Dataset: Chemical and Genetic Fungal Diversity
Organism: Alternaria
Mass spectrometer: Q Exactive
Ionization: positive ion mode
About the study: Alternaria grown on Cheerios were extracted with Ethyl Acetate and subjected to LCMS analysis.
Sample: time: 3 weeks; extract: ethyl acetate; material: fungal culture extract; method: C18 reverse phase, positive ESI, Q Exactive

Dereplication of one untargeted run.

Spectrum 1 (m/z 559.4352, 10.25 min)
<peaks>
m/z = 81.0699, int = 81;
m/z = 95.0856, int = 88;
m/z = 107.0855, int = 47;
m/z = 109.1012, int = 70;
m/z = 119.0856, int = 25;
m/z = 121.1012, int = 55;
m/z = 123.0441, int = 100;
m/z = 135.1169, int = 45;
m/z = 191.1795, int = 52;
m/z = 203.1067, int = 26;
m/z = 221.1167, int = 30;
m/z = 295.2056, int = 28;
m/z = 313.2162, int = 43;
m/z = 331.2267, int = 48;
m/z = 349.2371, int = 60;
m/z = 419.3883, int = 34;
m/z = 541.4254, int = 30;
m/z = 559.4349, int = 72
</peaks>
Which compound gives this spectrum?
Ion formula C35H59O5+; adduct and structure open.
Peaks: 81.0699 = C6H9+; 95.0856 = C7H11+; 107.0855 = C8H11+; 109.1012 = C8H13+; 119.0856 = C9H11+; 123.0441 = C7H7O2+; 135.1169 = C10H15+; 191.1795 = C14H23+; 203.1067 = C13H15O2+; 221.1167 = C13H17O3+; 295.2056 = C21H27O+; 313.2162 = C21H29O2+; 331.2267 = C21H31O3+; 349.2371 = C21H33O4+; 419.3883 = C28H51O2+; 541.4254 = C35H57O4+; 559.4349 = C35H59O5+ (precursor)

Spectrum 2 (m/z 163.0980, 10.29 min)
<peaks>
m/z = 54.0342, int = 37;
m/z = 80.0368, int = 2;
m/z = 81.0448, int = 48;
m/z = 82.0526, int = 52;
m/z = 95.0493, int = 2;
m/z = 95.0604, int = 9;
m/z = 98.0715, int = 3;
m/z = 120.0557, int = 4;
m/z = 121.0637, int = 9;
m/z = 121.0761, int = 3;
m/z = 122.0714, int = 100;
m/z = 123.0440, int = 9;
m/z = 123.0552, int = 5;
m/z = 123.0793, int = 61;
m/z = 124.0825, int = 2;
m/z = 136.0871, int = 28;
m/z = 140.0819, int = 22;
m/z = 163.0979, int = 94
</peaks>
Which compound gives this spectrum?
Ion formula C8H11N4+; adduct and structure open.
Peaks: 54.0342 = C3H4N+; 81.0448 = C4H5N2+; 95.0604 = C5H7N2+; 120.0557 = C6H6N3+; 122.0714 = C6H8N3+; 123.0793 = C6H9N3+•; 136.0871 = C7H10N3+; 163.0979 = C8H11N4+ (precursor)

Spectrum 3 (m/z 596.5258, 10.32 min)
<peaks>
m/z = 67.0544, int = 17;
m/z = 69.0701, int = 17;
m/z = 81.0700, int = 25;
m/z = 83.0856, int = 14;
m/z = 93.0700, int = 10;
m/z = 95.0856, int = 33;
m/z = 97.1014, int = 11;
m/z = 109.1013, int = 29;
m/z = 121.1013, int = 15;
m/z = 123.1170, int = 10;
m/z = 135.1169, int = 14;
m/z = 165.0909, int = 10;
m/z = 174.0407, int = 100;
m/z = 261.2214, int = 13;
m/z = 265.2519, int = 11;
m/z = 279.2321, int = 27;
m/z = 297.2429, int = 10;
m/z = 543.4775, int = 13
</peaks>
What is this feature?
Ion formula C36H70NO5+; adduct and structure open. Likely class: Fatty Acyls.
Peaks: 67.0544 = C5H7+; 69.0701 = C5H9+; 81.0700 = C6H9+; 83.0856 = C6H11+; 93.0700 = C7H9+; 95.0856 = C7H11+; 97.1014 = C7H13+; 109.1013 = C8H13+; 123.1170 = C9H15+; 135.1169 = C10H15+; 165.0909 = C10H13O2+; 174.0407 = C6H8NO5+; 261.2214 = C18H29O+; 265.2519 = C18H33O+; 279.2321 = C18H31O2+; 297.2429 = C18H33O3+; 543.4775 = C36H63O3+

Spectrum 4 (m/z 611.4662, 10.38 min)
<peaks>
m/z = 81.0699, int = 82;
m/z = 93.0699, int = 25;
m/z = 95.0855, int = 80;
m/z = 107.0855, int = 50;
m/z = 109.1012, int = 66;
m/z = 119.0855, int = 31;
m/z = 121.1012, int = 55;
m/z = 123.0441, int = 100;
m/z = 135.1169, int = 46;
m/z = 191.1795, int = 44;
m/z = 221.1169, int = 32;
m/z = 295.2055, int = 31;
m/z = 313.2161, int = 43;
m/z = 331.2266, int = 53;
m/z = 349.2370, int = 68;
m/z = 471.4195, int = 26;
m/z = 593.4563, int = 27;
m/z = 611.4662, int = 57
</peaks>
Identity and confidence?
Tentative composition C39H63O5+. This ion alone may not settle the call.
Peaks: 81.0699 = C6H9+; 93.0699 = C7H9+; 95.0855 = C7H11+; 107.0855 = C8H11+; 109.1012 = C8H13+; 119.0855 = C9H11+; 123.0441 = C7H7O2+; 135.1169 = C10H15+; 191.1795 = C14H23+; 221.1169 = C13H17O3+; 295.2055 = C21H27O+; 313.2161 = C21H29O2+; 331.2266 = C21H31O3+; 349.2370 = C21H33O4+; 471.4195 = C32H55O2+; 593.4563 = C39H61O4+; 611.4662 = C39H63O5+ (precursor)

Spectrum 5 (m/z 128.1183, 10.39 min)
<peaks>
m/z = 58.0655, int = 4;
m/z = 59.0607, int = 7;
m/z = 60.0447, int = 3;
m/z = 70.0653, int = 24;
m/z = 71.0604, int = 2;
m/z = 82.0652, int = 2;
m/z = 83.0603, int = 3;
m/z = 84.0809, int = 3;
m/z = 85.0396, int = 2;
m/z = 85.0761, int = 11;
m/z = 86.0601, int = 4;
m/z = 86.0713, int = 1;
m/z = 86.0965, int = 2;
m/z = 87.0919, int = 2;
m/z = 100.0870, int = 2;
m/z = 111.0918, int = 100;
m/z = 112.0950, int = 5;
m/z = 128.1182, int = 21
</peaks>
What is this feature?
Ion formula C6H14N3+; adduct and structure open.
Candidates for C6H13N3 [M+H]+, with the chance of each: 0.10 2-(2-methyl-4,5-dihydroimidazol-1-yl)ethanamine, CC1=NCCN1CCN; 0.90 something else
Peaks: 59.0607 = C2H7N2+; 70.0653 = C4H8N+; 85.0761 = C4H9N2+; 111.0918 = C6H11N2+; 128.1182 = C6H14N3+ (precursor)

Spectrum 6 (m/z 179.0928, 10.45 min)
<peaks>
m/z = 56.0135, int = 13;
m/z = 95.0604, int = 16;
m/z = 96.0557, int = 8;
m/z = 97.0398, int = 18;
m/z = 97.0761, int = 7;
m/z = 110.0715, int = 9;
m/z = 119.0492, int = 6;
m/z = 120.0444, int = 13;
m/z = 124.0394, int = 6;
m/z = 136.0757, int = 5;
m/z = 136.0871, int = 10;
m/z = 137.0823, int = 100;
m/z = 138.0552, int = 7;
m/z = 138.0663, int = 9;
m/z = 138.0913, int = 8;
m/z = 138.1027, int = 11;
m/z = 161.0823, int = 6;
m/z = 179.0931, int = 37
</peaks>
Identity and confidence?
Ion formula C8H11N4O+; adduct and structure open.
Peaks: 56.0135 = C2H2NO+; 95.0604 = C5H7N2+; 96.0557 = C4H6N3+; 97.0398 = C4H5N2O+; 97.0761 = C5H9N2+; 110.0715 = C5H8N3+; 120.0444 = C7H6NO+; 136.0871 = C7H10N3+; 137.0823 = C6H9N4+; 138.0663 = C6H8N3O+; 161.0823 = C8H9N4+; 179.0931 = C8H11N4O+ (precursor)

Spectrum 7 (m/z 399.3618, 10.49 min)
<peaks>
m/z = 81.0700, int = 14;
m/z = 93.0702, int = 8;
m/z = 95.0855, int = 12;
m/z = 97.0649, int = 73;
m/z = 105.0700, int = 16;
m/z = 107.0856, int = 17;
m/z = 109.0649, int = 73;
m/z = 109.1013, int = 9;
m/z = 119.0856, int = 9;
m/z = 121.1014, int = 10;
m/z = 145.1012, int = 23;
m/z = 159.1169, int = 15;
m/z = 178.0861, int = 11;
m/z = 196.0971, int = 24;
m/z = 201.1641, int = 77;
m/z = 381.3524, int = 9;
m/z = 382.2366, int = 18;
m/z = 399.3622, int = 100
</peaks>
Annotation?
Ion formula C28H47O+; adduct and structure open. Likely class: Steroids and steroid derivatives.
Peaks: 81.0700 = C6H9+; 93.0702 = C7H9+; 95.0855 = C7H11+; 97.0649 = C6H9O+; 105.0700 = C8H9+; 107.0856 = C8H11+; 109.0649 = C7H9O+; 109.1013 = C8H13+; 119.0856 = C9H11+; 145.1012 = C11H13+; 159.1169 = C12H15+; 201.1641 = C15H21+; 381.3524 = C28H45+; 399.3622 = C28H47O+ (precursor)

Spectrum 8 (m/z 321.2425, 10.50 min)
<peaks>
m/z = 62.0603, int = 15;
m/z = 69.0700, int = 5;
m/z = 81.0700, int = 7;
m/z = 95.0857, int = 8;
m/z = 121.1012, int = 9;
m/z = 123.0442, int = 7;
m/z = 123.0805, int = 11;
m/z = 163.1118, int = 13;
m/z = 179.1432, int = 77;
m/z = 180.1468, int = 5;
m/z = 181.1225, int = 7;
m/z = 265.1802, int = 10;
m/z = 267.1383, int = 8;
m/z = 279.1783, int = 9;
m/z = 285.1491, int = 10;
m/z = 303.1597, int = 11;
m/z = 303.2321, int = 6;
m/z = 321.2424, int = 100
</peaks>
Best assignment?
Ion formula C20H33O3+; adduct and structure open.
Peaks: 69.0700 = C5H9+; 81.0700 = C6H9+; 95.0857 = C7H11+; 123.0442 = C7H7O2+; 123.0805 = C8H11O+; 163.1118 = C11H15O+; 179.1432 = C12H19O+; 181.1225 = C11H17O2+; 265.1802 = C16H25O3+; 303.2321 = C20H31O2+; 321.2424 = C20H33O3+ (precursor)

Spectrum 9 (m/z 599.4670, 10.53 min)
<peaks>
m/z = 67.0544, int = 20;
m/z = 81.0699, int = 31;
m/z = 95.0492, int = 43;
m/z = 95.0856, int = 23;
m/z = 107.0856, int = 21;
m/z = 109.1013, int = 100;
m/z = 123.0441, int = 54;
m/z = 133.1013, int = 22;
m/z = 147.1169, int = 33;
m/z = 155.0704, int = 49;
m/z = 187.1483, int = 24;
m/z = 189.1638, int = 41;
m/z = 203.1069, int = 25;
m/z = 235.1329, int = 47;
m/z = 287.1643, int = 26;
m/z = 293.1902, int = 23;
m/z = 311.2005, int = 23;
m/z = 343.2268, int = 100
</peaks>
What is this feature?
Tentative composition C38H63O5+.
Peaks: 67.0544 = C5H7+; 81.0699 = C6H9+; 95.0492 = C6H7O+; 95.0856 = C7H11+; 107.0856 = C8H11+; 109.1013 = C8H13+; 123.0441 = C7H7O2+; 133.1013 = C10H13+; 147.1169 = C11H15+; 155.0704 = C8H11O3+; 187.1483 = C14H19+; 189.1638 = C14H21+; 203.1069 = C13H15O2+; 235.1329 = C14H19O3+; 287.1643 = C18H23O3+; 293.1902 = C21H25O+; 311.2005 = C21H27O2+; 343.2268 = C22H31O3+

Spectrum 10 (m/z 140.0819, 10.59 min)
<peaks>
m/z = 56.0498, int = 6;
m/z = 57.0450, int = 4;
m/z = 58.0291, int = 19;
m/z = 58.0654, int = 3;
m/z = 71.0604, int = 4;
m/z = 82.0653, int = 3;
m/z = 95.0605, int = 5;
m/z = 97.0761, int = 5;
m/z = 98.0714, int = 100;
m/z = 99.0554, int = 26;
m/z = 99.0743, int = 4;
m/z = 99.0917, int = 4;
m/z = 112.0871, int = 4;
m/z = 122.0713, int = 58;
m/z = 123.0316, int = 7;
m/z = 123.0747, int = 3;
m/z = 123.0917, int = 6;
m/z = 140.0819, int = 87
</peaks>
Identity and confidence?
Ion formula C6H10N3O+; adduct and structure open.
Peaks: 56.0498 = C3H6N+; 58.0291 = C2H4NO+; 95.0605 = C5H7N2+; 97.0761 = C5H9N2+; 98.0714 = C4H8N3+; 99.0554 = C4H7N2O+; 122.0713 = C6H8N3+; 140.0819 = C6H10N3O+ (precursor)

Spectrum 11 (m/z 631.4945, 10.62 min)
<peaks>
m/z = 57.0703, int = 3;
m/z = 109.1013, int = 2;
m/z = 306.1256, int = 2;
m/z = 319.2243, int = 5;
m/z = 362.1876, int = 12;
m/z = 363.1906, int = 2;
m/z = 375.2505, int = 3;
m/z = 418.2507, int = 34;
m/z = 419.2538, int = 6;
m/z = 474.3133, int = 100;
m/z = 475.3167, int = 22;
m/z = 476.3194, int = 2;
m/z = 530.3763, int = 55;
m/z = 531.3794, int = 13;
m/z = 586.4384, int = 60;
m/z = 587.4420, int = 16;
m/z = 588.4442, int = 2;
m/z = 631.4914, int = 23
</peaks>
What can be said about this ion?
No annotation.

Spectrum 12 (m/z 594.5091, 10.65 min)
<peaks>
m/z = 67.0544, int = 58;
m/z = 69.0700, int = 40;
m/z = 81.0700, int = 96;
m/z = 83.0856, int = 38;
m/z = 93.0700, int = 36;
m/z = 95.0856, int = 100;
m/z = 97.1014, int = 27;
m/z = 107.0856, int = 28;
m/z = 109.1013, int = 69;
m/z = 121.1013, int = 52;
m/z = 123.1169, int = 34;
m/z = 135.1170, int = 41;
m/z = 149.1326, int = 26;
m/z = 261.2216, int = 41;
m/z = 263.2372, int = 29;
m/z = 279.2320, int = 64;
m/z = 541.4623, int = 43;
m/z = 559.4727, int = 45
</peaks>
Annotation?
Tentative composition C36H68NO5+.
Peaks: 67.0544 = C5H7+; 69.0700 = C5H9+; 81.0700 = C6H9+; 83.0856 = C6H11+; 93.0700 = C7H9+; 95.0856 = C7H11+; 97.1014 = C7H13+; 107.0856 = C8H11+; 109.1013 = C8H13+; 123.1169 = C9H15+; 135.1170 = C10H15+; 149.1326 = C11H17+; 261.2216 = C18H29O+; 263.2372 = C18H31O+; 279.2320 = C18H31O2+; 541.4623 = C36H61O3+; 559.4727 = C36H63O4+

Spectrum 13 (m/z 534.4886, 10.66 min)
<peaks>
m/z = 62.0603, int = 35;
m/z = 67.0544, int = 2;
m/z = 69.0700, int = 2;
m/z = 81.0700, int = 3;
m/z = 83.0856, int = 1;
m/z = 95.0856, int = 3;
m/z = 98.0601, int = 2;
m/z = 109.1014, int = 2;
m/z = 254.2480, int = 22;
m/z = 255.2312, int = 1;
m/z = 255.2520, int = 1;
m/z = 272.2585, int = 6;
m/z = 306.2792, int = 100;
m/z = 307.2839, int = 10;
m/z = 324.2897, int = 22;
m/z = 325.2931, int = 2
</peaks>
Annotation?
Ion C34H64NO3+, likely [M+H]+ of C34H63NO3; structure open. Likely class: Fatty Acyls.
Candidates for C34H63NO3 [M+H]+, with the chance of each: 0.17 CCCCCC=CCC=CCCCCCCCC(=O)NCCOC(=O)CCCCCCCCCCCCC (in silico); 0.03 CCCCCC=CCC=CCCCCCCCC(=O)OCCNC(=O)CCCCCCCCCCCCC (in silico); 0.80 something else
Peaks: 62.0603 = C2H8NO+; 254.2480 = C16H32NO+; 272.2585 = C16H34NO2+; 306.2792 = C20H36NO+; 324.2897 = C20H38NO2+

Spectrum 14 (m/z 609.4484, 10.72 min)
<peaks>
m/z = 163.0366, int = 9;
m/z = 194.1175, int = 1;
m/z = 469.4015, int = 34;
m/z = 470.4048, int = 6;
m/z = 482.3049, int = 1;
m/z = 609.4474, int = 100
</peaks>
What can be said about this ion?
Ion formula C37H62NaO5+; adduct and structure open. This ion alone may not settle the call.
Peaks: 163.0366 = C7H8NaO3+; 469.4015 = C30H54NaO2+; 609.4474 = C37H62NaO5+ (precursor)

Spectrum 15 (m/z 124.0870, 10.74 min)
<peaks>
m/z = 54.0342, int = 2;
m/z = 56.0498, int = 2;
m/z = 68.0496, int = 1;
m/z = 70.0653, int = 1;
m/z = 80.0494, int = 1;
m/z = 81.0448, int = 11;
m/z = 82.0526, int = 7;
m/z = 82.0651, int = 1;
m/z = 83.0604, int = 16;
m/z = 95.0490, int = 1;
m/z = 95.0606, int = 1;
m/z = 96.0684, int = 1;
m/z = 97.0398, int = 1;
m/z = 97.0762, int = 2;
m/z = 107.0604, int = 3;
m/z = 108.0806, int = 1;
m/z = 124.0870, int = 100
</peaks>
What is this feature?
Ion formula C6H10N3+; adduct and structure open.
Peaks: 54.0342 = C3H4N+; 56.0498 = C3H6N+; 68.0496 = C4H6N+; 80.0494 = C5H6N+; 81.0448 = C4H5N2+; 82.0651 = C5H8N+; 83.0604 = C4H7N2+; 95.0606 = C5H7N2+; 97.0762 = C5H9N2+; 107.0604 = C6H7N2+; 124.0870 = C6H10N3+ (precursor)

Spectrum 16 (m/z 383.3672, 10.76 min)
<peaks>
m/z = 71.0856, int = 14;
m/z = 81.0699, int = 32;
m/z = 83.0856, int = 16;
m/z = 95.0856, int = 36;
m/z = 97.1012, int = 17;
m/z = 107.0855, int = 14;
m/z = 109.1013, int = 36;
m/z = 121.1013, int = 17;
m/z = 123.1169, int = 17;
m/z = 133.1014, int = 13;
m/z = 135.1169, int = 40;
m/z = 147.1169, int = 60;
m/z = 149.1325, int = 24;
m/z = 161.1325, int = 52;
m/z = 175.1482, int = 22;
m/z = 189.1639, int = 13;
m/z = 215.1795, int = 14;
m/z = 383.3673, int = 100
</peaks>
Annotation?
Ion formula C28H47+; adduct and structure open. Likely class: Steroids and steroid derivatives.
Candidates, with the chance of each: 0.26 Campesterol, CC(C)C(C)CCC(C)C1CCC2C3CC=C4CC(O)CCC4(C)C3CCC12C as [M+H-H2O]+; 0.04 6alpha-hydroxycampestanol, CC(C)C(C)CCC(C)C1CCC2C3CC(O)C4CC(O)CCC4(C)C3CCC12C as [M+H-2H2O]+; 0.70 something else
Peaks: 71.0856 = C5H11+; 81.0699 = C6H9+; 83.0856 = C6H11+; 95.0856 = C7H11+; 97.1012 = C7H13+; 107.0855 = C8H11+; 109.1013 = C8H13+; 123.1169 = C9H15+; 133.1014 = C10H13+; 135.1169 = C10H15+; 147.1169 = C11H15+; 149.1325 = C11H17+; 161.1325 = C12H17+; 175.1482 = C13H19+; 189.1639 = C14H21+; 215.1795 = C16H23+; 383.3673 = C28H47+ (precursor)

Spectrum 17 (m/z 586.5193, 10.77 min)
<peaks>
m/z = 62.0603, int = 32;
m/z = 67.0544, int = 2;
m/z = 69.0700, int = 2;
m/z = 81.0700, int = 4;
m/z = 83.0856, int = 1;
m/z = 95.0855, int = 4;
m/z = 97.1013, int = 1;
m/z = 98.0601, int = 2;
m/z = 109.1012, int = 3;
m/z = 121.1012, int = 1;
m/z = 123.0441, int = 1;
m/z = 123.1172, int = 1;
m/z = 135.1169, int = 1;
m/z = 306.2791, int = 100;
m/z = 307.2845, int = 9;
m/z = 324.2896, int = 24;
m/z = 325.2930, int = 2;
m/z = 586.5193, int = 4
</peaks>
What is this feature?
Ion formula C38H68NO3+; adduct and structure open. Likely class: Fatty Acyls.
Peaks: 62.0603 = C2H8NO+; 306.2791 = C20H36NO+; 324.2896 = C20H38NO2+; 586.5193 = C38H68NO3+ (precursor)

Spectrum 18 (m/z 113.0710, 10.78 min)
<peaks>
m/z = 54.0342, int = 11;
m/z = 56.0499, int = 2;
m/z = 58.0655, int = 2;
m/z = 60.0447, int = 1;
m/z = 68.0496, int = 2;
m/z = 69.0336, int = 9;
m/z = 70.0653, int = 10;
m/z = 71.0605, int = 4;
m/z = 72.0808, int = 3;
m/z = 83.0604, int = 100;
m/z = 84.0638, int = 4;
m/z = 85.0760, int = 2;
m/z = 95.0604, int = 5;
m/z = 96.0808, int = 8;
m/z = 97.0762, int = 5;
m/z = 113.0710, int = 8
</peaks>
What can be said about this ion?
Ion formula C5H9N2O+; adduct and structure open.
Peaks: 54.0342 = C3H4N+; 69.0336 = C4H5O+; 70.0653 = C4H8N+; 83.0604 = C4H7N2+; 95.0604 = C5H7N2+; 113.0710 = C5H9N2O+ (precursor)

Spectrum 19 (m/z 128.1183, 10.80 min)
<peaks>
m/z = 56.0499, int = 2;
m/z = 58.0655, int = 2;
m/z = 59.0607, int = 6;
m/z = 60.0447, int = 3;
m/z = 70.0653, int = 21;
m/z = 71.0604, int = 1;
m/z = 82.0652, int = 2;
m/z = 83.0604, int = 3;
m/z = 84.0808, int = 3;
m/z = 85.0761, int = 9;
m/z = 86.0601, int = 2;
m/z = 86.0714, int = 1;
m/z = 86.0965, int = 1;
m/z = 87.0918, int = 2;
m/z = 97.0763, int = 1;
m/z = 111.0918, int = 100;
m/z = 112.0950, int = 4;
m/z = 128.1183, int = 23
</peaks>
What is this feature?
Ion formula C6H14N3+; adduct and structure open.
Candidates for C6H13N3 [M+H]+, with the chance of each: 0.10 2-(2-methyl-4,5-dihydroimidazol-1-yl)ethanamine, CC1=NCCN1CCN; 0.90 something else
Peaks: 59.0607 = C2H7N2+; 70.0653 = C4H8N+; 85.0761 = C4H9N2+; 111.0918 = C6H11N2+; 128.1183 = C6H14N3+ (precursor)

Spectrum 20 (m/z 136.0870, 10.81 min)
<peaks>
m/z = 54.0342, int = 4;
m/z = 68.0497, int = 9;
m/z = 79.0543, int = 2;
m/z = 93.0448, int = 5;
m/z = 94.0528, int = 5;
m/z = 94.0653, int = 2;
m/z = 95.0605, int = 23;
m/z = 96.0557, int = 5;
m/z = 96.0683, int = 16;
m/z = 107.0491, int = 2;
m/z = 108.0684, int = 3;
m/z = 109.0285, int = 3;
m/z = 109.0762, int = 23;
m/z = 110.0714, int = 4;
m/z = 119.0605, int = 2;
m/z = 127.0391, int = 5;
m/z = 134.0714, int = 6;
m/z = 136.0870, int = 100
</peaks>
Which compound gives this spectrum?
Ion formula C7H10N3+; adduct and structure open.
Peaks: 54.0342 = C3H4N+; 68.0497 = C4H6N+; 79.0543 = C6H7+; 93.0448 = C5H5N2+; 94.0528 = C5H6N2+•; 94.0653 = C6H8N+; 95.0605 = C5H7N2+; 96.0557 = C4H6N3+; 108.0684 = C6H8N2+•; 109.0762 = C6H9N2+; 110.0714 = C5H8N3+; 119.0605 = C7H7N2+; 136.0870 = C7H10N3+ (precursor)

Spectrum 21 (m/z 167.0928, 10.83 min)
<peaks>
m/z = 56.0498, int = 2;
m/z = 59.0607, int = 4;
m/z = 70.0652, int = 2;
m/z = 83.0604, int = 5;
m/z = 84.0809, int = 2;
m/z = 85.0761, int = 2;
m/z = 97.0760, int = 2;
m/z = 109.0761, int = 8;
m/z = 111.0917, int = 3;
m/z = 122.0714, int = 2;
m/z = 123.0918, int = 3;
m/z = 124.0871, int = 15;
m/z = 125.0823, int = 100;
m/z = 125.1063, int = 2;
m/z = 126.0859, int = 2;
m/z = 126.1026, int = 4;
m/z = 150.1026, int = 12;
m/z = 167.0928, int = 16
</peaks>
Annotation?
Ion C7H11N4O+, likely [M+H]+ of C7H10N4O; structure open. Likely class: Organonitrogen compounds.
Candidates for C7H10N4O [M+H]+, with the chance of each: 0.06 CC(=O)Nc1nc(C)nc(C)n1 (in silico); 0.05 CC(=O)Nc1nnc(C)c(C)n1 (in silico); 0.04 N-[6-(methylamino)pyrimidin-4-yl]acetamide, CNc1cc(NC(C)=O)ncn1; 0.85 something else
Peaks: 83.0604 = C4H7N2+; 109.0761 = C6H9N2+; 124.0871 = C6H10N3+; 125.0823 = C5H9N4+; 167.0928 = C7H11N4O+ (precursor)

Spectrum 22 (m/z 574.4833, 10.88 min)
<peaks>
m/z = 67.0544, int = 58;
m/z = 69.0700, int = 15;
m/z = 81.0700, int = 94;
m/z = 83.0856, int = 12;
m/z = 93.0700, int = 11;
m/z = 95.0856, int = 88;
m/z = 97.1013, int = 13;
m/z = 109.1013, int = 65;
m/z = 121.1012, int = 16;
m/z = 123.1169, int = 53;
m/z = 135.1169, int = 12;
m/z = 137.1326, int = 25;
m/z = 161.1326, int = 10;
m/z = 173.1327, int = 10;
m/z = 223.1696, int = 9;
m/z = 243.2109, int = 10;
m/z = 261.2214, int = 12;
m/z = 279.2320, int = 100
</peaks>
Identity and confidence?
Ion formula C36H64NO4+; adduct and structure open.
Peaks: 67.0544 = C5H7+; 69.0700 = C5H9+; 81.0700 = C6H9+; 83.0856 = C6H11+; 93.0700 = C7H9+; 95.0856 = C7H11+; 97.1013 = C7H13+; 109.1013 = C8H13+; 123.1169 = C9H15+; 135.1169 = C10H15+; 137.1326 = C10H17+; 161.1326 = C12H17+; 173.1327 = C13H17+; 223.1696 = C14H23O2+; 243.2109 = C18H27+; 261.2214 = C18H29O+; 279.2320 = C18H31O2+

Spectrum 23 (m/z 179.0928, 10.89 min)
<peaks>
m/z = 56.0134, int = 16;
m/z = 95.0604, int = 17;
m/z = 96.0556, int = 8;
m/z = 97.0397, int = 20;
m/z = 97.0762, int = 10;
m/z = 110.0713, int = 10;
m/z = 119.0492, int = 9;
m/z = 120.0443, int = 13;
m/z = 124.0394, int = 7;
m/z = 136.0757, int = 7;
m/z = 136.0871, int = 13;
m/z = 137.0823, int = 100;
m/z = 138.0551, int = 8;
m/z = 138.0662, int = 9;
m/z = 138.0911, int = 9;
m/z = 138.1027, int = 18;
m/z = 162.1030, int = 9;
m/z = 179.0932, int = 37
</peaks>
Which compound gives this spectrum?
Ion formula C8H11N4O+; adduct and structure open.
Candidates for C8H10N4O [M+H]+, with the chance of each: 0.15 5-methyl-3-[(5-methylpyrazol-1-yl)methyl]-1,2,4-oxadiazole, Cc1nc(Cn2nccc2C)no1; 0.05 5-methyl-3-[(3-methylpyrazol-1-yl)methyl]-1,2,4-oxadiazole, Cc1ccn(Cc2noc(C)n2)n1; 0.80 something else
Peaks: 56.0134 = C2H2NO+; 95.0604 = C5H7N2+; 96.0556 = C4H6N3+; 97.0397 = C4H5N2O+; 97.0762 = C5H9N2+; 110.0713 = C5H8N3+; 120.0443 = C7H6NO+; 136.0871 = C7H10N3+; 137.0823 = C6H9N4+; 138.0662 = C6H8N3O+; 179.0932 = C8H11N4O+ (precursor)

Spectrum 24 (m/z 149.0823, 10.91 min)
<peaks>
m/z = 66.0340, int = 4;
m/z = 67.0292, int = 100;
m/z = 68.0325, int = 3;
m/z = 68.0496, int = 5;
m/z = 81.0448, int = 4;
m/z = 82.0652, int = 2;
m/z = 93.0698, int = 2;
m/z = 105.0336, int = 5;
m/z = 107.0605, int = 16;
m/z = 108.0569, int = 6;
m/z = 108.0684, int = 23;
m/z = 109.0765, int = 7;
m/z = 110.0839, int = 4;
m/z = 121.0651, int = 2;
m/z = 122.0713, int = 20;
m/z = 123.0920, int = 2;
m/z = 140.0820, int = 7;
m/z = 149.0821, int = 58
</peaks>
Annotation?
Ion formula C7H9N4+; adduct and structure open.
Peaks: 67.0292 = C3H3N2+; 68.0496 = C4H6N+; 81.0448 = C4H5N2+; 107.0605 = C6H7N2+; 108.0684 = C6H8N2+•; 109.0765 = C6H9N2+; 122.0713 = C6H8N3+; 149.0821 = C7H9N4+ (precursor)

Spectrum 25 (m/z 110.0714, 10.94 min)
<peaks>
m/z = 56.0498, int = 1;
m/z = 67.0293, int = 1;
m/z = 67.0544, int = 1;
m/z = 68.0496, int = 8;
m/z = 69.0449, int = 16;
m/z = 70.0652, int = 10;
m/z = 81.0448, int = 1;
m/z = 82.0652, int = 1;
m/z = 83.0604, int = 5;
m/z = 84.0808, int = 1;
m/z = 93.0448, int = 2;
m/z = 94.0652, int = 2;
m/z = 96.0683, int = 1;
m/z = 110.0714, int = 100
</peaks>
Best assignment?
Ion formula C5H8N3+; adduct and structure open.
Peaks: 56.0498 = C3H6N+; 68.0496 = C4H6N+; 69.0449 = C3H5N2+; 70.0652 = C4H8N+; 81.0448 = C4H5N2+; 83.0604 = C4H7N2+; 93.0448 = C5H5N2+; 110.0714 = C5H8N3+ (precursor)

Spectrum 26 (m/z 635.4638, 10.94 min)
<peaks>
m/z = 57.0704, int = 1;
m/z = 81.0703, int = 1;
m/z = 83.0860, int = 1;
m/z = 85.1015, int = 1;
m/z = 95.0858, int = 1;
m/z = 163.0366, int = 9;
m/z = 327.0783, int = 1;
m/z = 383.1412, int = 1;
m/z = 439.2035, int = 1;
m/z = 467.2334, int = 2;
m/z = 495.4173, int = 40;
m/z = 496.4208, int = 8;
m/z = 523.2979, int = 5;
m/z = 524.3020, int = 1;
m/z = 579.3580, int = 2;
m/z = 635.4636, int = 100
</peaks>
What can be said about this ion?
Unassigned.

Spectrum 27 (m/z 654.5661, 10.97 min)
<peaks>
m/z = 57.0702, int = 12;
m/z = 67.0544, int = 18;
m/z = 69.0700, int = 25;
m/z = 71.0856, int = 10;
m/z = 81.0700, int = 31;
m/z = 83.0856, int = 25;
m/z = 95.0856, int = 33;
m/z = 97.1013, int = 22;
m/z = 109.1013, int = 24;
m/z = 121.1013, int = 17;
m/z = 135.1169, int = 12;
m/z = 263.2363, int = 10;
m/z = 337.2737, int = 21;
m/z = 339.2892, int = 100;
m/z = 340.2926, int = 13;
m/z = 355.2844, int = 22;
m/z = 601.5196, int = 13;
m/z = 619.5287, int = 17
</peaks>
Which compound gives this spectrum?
Ion formula C39H76NO6+; adduct and structure open.
Peaks: 57.0702 = C4H9+; 67.0544 = C5H7+; 69.0700 = C5H9+; 71.0856 = C5H11+; 81.0700 = C6H9+; 83.0856 = C6H11+; 95.0856 = C7H11+; 97.1013 = C7H13+; 109.1013 = C8H13+; 135.1169 = C10H15+; 263.2363 = C18H31O+; 337.2737 = C21H37O3+; 339.2892 = C21H39O3+; 355.2844 = C21H39O4+; 601.5196 = C39H69O4+; 619.5287 = C39H71O5+

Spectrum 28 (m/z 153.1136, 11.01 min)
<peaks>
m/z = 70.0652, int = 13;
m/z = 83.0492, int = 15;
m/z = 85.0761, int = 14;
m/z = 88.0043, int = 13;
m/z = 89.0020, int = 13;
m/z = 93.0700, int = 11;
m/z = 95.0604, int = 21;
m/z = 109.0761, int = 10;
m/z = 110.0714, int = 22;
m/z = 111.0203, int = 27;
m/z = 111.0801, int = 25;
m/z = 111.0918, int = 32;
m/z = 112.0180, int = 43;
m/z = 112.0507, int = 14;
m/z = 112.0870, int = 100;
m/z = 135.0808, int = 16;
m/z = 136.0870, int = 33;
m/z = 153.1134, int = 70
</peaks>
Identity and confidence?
Ion formula C7H13N4+; adduct and structure open.
Peaks: 70.0652 = C4H8N+; 85.0761 = C4H9N2+; 95.0604 = C5H7N2+; 109.0761 = C6H9N2+; 110.0714 = C5H8N3+; 111.0918 = C6H11N2+; 112.0870 = C5H10N3+; 136.0870 = C7H10N3+; 153.1134 = C7H13N4+ (precursor)

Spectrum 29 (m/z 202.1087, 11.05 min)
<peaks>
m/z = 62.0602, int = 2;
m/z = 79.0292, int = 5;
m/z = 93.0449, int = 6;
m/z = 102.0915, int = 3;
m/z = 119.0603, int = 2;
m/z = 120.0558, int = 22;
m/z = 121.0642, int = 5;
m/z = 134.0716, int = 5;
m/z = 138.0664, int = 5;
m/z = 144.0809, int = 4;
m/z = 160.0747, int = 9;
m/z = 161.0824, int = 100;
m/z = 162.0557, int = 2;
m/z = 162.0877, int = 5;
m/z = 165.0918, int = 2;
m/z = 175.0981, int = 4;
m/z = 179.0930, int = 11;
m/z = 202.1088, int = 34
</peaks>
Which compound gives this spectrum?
Ion formula C10H12N5+; adduct and structure open.
Peaks: 79.0292 = C4H3N2+; 93.0449 = C5H5N2+; 120.0558 = C6H6N3+; 134.0716 = C7H8N3+; 161.0824 = C8H9N4+; 202.1088 = C10H12N5+ (precursor)
